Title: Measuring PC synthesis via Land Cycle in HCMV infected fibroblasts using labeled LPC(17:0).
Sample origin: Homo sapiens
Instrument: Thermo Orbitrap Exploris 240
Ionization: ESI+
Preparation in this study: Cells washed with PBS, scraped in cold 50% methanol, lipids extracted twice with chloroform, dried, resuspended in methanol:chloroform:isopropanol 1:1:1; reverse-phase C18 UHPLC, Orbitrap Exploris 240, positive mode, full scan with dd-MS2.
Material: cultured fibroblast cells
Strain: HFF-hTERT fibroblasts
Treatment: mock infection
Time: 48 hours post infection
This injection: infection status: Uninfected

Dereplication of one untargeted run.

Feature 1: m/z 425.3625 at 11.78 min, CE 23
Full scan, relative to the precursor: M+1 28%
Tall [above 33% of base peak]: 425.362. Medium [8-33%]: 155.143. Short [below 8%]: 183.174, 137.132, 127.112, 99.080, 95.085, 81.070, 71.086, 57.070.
Ion formula C26H49O4+; adduct and structure open. Possibly formed in the source.
Fragment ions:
  m/z 425.362 precursor
  m/z 183.174 C12H23O+
  m/z 155.143 C10H19O+
  m/z 137.132 C10H17+
  m/z 127.112 C8H15O+
  m/z 99.080 C6H11O+
  m/z 95.085 C7H11+
  m/z 81.070 C6H9+
  m/z 71.086 C5H11+
  m/z 57.070 C4H9+

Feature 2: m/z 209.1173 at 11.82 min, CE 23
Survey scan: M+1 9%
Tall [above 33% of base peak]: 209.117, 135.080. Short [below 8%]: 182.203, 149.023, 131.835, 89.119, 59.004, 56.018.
Ion formula C12H17O3+; adduct and structure open.
Fragment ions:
  m/z 209.117 precursor
  m/z 135.080 C9H11O+

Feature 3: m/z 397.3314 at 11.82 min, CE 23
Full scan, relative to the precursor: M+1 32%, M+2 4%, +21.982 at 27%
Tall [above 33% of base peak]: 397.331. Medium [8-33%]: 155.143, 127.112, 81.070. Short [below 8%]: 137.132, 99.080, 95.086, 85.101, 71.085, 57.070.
Ion formula C24H45O4+; adduct and structure open.
Fragment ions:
  m/z 397.331 precursor
  m/z 155.143 C10H19O+
  m/z 137.132 C10H17+
  m/z 127.112 C8H15O+
  m/z 99.080 C6H11O+
  m/z 95.086 C7H11+
  m/z 85.101 C6H13+
  m/z 81.070 C6H9+
  m/z 71.085 C5H11+
  m/z 57.070 C4H9+

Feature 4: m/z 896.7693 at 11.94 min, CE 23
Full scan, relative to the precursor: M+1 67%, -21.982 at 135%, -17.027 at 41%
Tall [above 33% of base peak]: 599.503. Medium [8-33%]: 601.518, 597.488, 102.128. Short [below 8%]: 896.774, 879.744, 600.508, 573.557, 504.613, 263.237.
C57H102NO6+; most likely C57H98O6 as [M+NH4]+. No structure assigned. Likely class: Glycerolipids.
Fragment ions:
  m/z 896.774 precursor
  m/z 879.744 C57H99O6+
  m/z 601.518 C39H69O4+
  m/z 599.503 C39H67O4+
  m/z 597.488 C39H65O4+

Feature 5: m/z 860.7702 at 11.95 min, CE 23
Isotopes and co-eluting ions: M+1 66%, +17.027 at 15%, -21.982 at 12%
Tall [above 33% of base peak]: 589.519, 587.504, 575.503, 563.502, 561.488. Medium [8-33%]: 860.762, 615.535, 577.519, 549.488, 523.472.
triacylglycerol; TG 51:3; C54H98O6; [M+NH4]+. Sum composition; the individual chains are not resolved.
Fragment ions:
  m/z 860.762 precursor
  m/z 615.535 C40H71O4+
  m/z 589.519 C38H69O4+
  m/z 587.504 C38H67O4+
  m/z 577.519 C37H69O4+
  m/z 575.503 C37H67O4+
  m/z 563.502 C36H67O4+
  m/z 561.488 C36H65O4+
  m/z 549.488 C35H65O4+
  m/z 523.472 C33H63O4+

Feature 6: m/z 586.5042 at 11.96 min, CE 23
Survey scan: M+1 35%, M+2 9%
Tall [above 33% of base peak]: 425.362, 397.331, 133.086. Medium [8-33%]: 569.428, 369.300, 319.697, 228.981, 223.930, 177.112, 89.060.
Tentative composition C34H68NO6+.
Fragment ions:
  m/z 425.362 C26H49O4+
  m/z 397.331 C24H45O4+
  m/z 369.300 C22H41O4+

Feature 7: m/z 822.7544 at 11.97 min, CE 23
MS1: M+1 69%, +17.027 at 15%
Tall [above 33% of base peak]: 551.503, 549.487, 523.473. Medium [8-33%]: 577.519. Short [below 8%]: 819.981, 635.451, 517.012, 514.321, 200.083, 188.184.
triacylglycerol; TG 48:1; C51H96O6; [M+NH4]+. Only the total of carbons and double bonds is known.
Fragment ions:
  m/z 577.519 C37H69O4+
  m/z 551.503 C35H67O4+
  m/z 549.487 C35H65O4+
  m/z 523.473 C33H63O4+

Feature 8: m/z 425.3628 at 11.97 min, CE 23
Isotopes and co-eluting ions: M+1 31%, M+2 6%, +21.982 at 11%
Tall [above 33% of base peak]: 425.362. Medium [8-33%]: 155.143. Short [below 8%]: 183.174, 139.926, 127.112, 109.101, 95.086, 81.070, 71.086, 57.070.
Ion formula C26H49O4+; adduct and structure open. Possibly formed in the source.
Fragment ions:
  m/z 425.362 precursor
  m/z 183.174 C12H23O+
  m/z 155.143 C10H19O+
  m/z 127.112 C8H15O+
  m/z 109.101 C8H13+
  m/z 95.086 C7H11+
  m/z 81.070 C6H9+
  m/z 71.086 C5H11+
  m/z 57.070 C4H9+

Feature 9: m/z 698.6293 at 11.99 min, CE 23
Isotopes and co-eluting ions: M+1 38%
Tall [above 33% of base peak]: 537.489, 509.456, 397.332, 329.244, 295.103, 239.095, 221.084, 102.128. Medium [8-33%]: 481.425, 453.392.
Ion formula C42H84NO6+; adduct and structure open. Likely class: Glycerolipids.
Fragment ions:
  m/z 537.489 C34H65O4+
  m/z 509.456 C32H61O4+
  m/z 481.425 C30H57O4+
  m/z 397.332 C24H45O4+

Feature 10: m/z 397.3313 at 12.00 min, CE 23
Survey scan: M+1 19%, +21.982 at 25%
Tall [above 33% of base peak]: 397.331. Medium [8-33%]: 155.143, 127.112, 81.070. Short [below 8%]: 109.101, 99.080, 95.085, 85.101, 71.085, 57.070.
Ion formula C24H45O4+; adduct and structure open. Likely class: Fatty Acyls.
Fragment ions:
  m/z 397.331 precursor
  m/z 155.143 C10H19O+
  m/z 127.112 C8H15O+
  m/z 109.101 C8H13+
  m/z 99.080 C6H11O+
  m/z 95.085 C7H11+
  m/z 85.101 C6H13+
  m/z 81.070 C6H9+
  m/z 71.085 C5H11+
  m/z 57.070 C4H9+

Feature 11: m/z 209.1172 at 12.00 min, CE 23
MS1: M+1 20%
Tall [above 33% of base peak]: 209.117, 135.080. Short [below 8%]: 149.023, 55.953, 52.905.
Ion formula C12H17O3+; adduct and structure open.
Fragment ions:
  m/z 209.117 precursor
  m/z 135.080 C9H11O+

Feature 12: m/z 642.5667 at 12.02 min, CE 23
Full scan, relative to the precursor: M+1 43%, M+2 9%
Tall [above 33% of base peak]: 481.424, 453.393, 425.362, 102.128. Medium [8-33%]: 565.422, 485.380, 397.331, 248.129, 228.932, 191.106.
Ion formula C38H76NO6+; adduct and structure open. Likely class: Glycerolipids.
Fragment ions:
  m/z 481.424 C30H57O4+
  m/z 453.393 C28H53O4+
  m/z 425.362 C26H49O4+
  m/z 397.331 C24H45O4+
  m/z 191.106 C12H15O2+

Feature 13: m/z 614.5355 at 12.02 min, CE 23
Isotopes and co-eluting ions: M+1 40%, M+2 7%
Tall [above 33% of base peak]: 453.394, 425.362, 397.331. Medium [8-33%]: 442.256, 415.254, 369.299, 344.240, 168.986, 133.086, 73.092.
C36H72NO6+; most likely C36H68O6 as [M+NH4]+. No structure assigned.
Fragment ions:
  m/z 453.394 C28H53O4+
  m/z 425.362 C26H49O4+
  m/z 397.331 C24H45O4+
  m/z 369.299 C22H41O4+

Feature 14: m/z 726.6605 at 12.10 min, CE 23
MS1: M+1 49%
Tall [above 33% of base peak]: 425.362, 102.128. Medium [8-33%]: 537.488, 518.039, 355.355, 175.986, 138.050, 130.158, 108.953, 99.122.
Ion formula C44H88NO6+; adduct and structure open. Likely class: Glycerolipids.
Fragment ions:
  m/z 537.488 C34H65O4+
  m/z 425.362 C26H49O4+

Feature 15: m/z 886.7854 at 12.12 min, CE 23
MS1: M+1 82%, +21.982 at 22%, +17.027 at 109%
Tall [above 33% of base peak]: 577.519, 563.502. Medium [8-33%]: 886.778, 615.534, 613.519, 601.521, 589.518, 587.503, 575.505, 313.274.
Lipid: TG 53:4 (C56H100O6, [M+NH4]+).
Fragment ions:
  m/z 886.778 precursor
  m/z 615.534 C40H71O4+
  m/z 613.519 C40H69O4+
  m/z 589.518 C38H69O4+
  m/z 587.503 C38H67O4+
  m/z 577.519 C37H69O4+
  m/z 563.502 C36H67O4+
  m/z 313.274 C19H37O3+

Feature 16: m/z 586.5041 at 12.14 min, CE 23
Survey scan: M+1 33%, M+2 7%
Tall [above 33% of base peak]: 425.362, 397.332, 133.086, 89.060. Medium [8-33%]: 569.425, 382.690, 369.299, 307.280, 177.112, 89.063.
Tentative composition C34H68NO6+.
Fragment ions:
  m/z 425.362 C26H49O4+
  m/z 397.332 C24H45O4+
  m/z 369.299 C22H41O4+

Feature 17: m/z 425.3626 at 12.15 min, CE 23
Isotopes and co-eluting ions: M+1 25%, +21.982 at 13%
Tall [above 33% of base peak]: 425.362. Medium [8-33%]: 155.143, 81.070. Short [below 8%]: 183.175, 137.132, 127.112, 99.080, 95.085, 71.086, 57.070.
Ion formula C26H49O4+; adduct and structure open. Possibly formed in the source.
Fragment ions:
  m/z 425.362 precursor
  m/z 183.175 C12H23O+
  m/z 155.143 C10H19O+
  m/z 137.132 C10H17+
  m/z 127.112 C8H15O+
  m/z 99.080 C6H11O+
  m/z 95.085 C7H11+
  m/z 81.070 C6H9+
  m/z 71.086 C5H11+
  m/z 57.070 C4H9+

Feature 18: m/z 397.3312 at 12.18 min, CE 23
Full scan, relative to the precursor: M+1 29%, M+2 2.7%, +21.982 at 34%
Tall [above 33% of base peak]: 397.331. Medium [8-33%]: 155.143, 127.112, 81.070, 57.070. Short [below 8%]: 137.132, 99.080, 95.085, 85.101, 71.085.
Ion formula C24H45O4+; adduct and structure open. Likely class: Fatty Acyls.
Fragment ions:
  m/z 397.331 precursor
  m/z 155.143 C10H19O+
  m/z 137.132 C10H17+
  m/z 127.112 C8H15O+
  m/z 99.080 C6H11O+
  m/z 95.085 C7H11+
  m/z 85.101 C6H13+
  m/z 81.070 C6H9+
  m/z 71.085 C5H11+
  m/z 57.070 C4H9+

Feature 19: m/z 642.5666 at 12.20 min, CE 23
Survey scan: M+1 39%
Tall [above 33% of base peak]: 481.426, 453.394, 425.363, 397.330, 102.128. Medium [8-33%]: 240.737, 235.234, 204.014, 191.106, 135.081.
Ion formula C38H76NO6+; adduct and structure open.
Fragment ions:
  m/z 481.426 C30H57O4+
  m/z 453.394 C28H53O4+
  m/z 425.363 C26H49O4+
  m/z 191.106 C12H15O2+
  m/z 135.081 C9H11O+

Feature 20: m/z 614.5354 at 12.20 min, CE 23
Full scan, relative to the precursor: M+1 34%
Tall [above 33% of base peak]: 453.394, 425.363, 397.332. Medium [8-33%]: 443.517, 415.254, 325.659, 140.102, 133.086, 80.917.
C36H72NO6+; most likely C36H68O6 as [M+NH4]+. No structure assigned. Likely class: Glycerolipids.
Fragment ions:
  m/z 453.394 C28H53O4+
  m/z 425.363 C26H49O4+
  m/z 397.332 C24H45O4+

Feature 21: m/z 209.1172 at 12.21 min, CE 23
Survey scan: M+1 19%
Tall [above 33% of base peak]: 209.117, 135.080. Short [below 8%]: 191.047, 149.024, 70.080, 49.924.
Ion formula C12H17O3+; adduct and structure open.
Fragment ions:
  m/z 209.117 precursor
  m/z 135.080 C9H11O+

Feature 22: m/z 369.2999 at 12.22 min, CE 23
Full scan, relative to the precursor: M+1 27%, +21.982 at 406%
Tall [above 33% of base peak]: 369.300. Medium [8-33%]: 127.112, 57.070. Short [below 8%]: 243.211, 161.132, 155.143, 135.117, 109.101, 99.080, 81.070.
Ion formula C22H41O4+; adduct and structure open. Possibly formed in the source.
Fragment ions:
  m/z 369.300 precursor
  m/z 161.132 C12H17+
  m/z 155.143 C10H19O+
  m/z 135.117 C10H15+
  m/z 127.112 C8H15O+
  m/z 109.101 C8H13+
  m/z 99.080 C6H11O+
  m/z 81.070 C6H9+
  m/z 57.070 C4H9+

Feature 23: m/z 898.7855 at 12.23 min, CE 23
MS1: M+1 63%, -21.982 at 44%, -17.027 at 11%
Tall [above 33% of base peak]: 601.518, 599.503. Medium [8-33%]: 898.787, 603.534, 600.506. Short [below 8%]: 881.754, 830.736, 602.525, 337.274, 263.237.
[M+NH4]+ of TG 54:5, C57H100O6 (rule-based lipid annotation).
Fragment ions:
  m/z 898.787 precursor
  m/z 603.534 C39H71O4+
  m/z 601.518 C39H69O4+
  m/z 599.503 C39H67O4+
  m/z 263.237 C18H31O+

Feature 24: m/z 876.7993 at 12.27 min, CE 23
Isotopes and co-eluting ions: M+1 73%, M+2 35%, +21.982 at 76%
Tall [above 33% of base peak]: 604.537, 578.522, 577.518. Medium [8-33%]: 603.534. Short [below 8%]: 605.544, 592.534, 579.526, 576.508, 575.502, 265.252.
triacylglycerol; TG 52:2; C55H102O6; [M+NH4]+.
Fragment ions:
  m/z 603.534 C39H71O4+
  m/z 577.518 C37H69O4+

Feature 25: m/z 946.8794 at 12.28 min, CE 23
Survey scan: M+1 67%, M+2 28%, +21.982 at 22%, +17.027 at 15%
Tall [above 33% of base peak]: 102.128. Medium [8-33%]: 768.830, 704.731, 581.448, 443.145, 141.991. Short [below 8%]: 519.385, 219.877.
Ion formula C60H116NO6+; adduct and structure open. Likely class: Glycerolipids.
Fragment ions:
  m/z 768.830 C54H106N+

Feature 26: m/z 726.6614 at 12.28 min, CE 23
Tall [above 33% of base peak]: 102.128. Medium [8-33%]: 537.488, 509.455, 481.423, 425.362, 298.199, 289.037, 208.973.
Ion formula C44H88NO6+; adduct and structure open. Likely class: Glycerolipids.
Fragment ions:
  m/z 537.488 C34H65O4+
  m/z 509.455 C32H61O4+
  m/z 425.362 C26H49O4+

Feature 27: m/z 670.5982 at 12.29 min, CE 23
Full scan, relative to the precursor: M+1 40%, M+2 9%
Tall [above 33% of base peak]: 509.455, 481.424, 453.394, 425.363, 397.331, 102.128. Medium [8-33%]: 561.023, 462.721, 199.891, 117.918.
Ion formula C40H80NO6+; adduct and structure open. Likely class: Glycerolipids.
Fragment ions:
  m/z 509.455 C32H61O4+
  m/z 481.424 C30H57O4+
  m/z 453.394 C28H53O4+
  m/z 425.363 C26H49O4+
  m/z 397.331 C24H45O4+

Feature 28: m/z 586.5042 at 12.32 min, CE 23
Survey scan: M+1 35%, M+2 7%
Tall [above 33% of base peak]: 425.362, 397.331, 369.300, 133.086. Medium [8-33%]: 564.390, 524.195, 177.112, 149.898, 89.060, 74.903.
Tentative composition C34H68NO6+.
Fragment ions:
  m/z 425.362 C26H49O4+
  m/z 397.331 C24H45O4+
  m/z 369.300 C22H41O4+

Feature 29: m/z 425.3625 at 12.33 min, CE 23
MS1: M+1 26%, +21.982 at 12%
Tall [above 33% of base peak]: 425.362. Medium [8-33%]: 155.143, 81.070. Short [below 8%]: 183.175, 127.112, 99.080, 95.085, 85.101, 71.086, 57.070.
Ion formula C26H49O4+; adduct and structure open. Possibly formed in the source.
Fragment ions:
  m/z 425.362 precursor
  m/z 183.175 C12H23O+
  m/z 155.143 C10H19O+
  m/z 127.112 C8H15O+
  m/z 99.080 C6H11O+
  m/z 95.085 C7H11+
  m/z 85.101 C6H13+
  m/z 81.070 C6H9+
  m/z 71.086 C5H11+
  m/z 57.070 C4H9+

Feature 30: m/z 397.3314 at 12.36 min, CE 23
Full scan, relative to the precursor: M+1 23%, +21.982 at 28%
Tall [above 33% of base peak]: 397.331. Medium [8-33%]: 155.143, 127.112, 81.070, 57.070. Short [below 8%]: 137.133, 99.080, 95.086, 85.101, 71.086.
Ion formula C24H45O4+; adduct and structure open. Possibly formed in the source.
Fragment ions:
  m/z 397.331 precursor
  m/z 155.143 C10H19O+
  m/z 137.133 C10H17+
  m/z 127.112 C8H15O+
  m/z 99.080 C6H11O+
  m/z 95.086 C7H11+
  m/z 85.101 C6H13+
  m/z 81.070 C6H9+
  m/z 71.086 C5H11+
  m/z 57.070 C4H9+

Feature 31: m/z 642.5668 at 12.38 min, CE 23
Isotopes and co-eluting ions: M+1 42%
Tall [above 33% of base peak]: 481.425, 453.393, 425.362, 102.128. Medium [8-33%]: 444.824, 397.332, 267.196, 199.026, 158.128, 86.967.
Ion formula C38H76NO6+; adduct and structure open. Likely class: Glycerolipids.
Fragment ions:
  m/z 481.425 C30H57O4+
  m/z 453.393 C28H53O4+
  m/z 425.362 C26H49O4+
  m/z 397.332 C24H45O4+
  m/z 267.196 C16H27O3+

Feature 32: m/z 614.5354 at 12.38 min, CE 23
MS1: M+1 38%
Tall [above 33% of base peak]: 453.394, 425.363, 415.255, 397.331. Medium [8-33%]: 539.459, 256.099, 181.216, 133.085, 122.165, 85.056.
Tentative composition C36H72NO6+.
Fragment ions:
  m/z 453.394 C28H53O4+
  m/z 425.363 C26H49O4+
  m/z 397.331 C24H45O4+

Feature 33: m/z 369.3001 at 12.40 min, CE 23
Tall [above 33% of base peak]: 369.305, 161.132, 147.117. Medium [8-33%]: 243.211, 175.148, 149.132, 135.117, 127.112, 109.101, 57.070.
Ion formula C22H41O4+; adduct and structure open. Possibly formed in the source.
Fragment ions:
  m/z 175.148 C13H19+
  m/z 161.132 C12H17+
  m/z 149.132 C11H17+
  m/z 147.117 C11H15+
  m/z 135.117 C10H15+
  m/z 127.112 C8H15O+
  m/z 109.101 C8H13+
  m/z 57.070 C4H9+

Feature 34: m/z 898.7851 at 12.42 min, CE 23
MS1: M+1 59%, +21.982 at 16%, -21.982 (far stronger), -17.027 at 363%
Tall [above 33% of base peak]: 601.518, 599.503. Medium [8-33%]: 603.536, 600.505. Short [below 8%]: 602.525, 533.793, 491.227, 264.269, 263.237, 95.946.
Level 3: TG 54:5 | C57H100O6 | [M+NH4]+.
Fragment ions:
  m/z 603.536 C39H71O4+
  m/z 601.518 C39H69O4+
  m/z 599.503 C39H67O4+
  m/z 264.269 C18H34N+

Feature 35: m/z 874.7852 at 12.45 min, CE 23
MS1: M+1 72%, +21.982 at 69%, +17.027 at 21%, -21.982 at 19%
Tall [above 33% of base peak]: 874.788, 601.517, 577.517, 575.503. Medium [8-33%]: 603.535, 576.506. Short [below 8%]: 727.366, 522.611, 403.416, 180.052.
Lipid: TG 52:3 (C55H100O6, [M+NH4]+).
Fragment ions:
  m/z 874.788 precursor
  m/z 603.535 C39H71O4+
  m/z 601.517 C39H69O4+
  m/z 575.503 C37H67O4+

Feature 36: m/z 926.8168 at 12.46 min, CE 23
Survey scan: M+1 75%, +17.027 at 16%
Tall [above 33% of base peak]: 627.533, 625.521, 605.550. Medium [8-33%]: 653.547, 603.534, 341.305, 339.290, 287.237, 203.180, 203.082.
Lipid: TG 56:5 (C59H104O6, [M+NH4]+).
Fragment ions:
  m/z 627.533 C41H71O4+
  m/z 605.550 C39H73O4+
  m/z 603.534 C39H71O4+
  m/z 341.305 C21H41O3+
  m/z 339.290 C21H39O3+
  m/z 287.237 C20H31O+
  m/z 203.180 C15H23+

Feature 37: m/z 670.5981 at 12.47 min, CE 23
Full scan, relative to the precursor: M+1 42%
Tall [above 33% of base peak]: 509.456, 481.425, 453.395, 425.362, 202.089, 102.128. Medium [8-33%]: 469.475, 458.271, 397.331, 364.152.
Ion formula C40H80NO6+; adduct and structure open. Likely class: Glycerolipids.
Fragment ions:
  m/z 509.456 C32H61O4+
  m/z 481.425 C30H57O4+
  m/z 453.395 C28H53O4+
  m/z 425.362 C26H49O4+
  m/z 397.331 C24H45O4+

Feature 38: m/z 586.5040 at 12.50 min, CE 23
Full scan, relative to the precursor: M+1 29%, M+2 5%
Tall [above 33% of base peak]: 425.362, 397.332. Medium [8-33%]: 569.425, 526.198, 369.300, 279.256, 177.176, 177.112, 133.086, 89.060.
Tentative composition C34H68NO6+.
Fragment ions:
  m/z 425.362 C26H49O4+
  m/z 397.332 C24H45O4+
  m/z 369.300 C22H41O4+
